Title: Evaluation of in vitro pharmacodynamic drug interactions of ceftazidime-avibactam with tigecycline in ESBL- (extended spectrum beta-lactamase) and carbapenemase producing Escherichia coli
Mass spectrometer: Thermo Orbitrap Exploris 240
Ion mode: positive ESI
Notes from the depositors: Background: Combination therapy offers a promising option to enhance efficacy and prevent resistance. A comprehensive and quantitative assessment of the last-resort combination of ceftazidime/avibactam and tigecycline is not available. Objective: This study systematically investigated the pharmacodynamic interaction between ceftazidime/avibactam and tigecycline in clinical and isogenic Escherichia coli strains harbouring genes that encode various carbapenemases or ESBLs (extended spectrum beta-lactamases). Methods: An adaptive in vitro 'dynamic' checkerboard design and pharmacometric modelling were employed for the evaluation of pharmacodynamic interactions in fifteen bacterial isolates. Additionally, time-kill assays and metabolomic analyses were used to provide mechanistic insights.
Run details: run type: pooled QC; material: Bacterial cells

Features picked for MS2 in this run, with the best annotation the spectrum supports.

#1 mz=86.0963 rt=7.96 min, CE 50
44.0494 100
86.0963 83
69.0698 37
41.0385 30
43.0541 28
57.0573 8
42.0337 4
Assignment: Ion formula C5H12N+; adduct and structure open. Possibly formed in the source.
Peak assignments: 86.0963 precursor; 69.0698 C5H9+ (NH3 lost); 44.0494 C2H6N+ (C3H6 lost); 43.0541 C3H7+ (C2H5N lost); 41.0385 C3H5+ (C2H7N lost)

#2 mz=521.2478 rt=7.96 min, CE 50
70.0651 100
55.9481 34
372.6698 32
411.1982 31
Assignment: Likely formula C22H38N6O6 ([M+K]+, ion C22H38KN6O6+). Class: Polypeptides. Another ion of the same compound would help confirm this.
Peak assignments: 411.1982 C17H27N6O6+; 70.0651 C4H8N+

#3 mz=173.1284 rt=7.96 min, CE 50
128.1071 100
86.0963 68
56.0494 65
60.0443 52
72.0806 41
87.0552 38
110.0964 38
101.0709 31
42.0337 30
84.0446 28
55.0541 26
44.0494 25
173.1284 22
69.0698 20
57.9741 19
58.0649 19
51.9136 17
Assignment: Ion formula C8H17N2O2+; adduct and structure open.
Peak assignments: 173.1284 precursor; 128.1071 C7H14NO+ (CH3NO lost); 110.0964 C7H12N+ (CH5NO2 lost); 101.0709 C4H9N2O+ (C4H8O lost); 87.0552 C3H7N2O+ (C5H10O lost); 86.0963 C5H12N+ (C3H5NO2 lost); 84.0446 C4H6NO+ (C4H11NO lost); 72.0806 C4H10N+; 69.0698 C5H9+; 60.0443 C2H6NO+; 58.0649 C3H8N+; 56.0494 C3H6N+; 55.0541 C4H7+; 44.0494 C2H6N+; 42.0337 C2H4N+
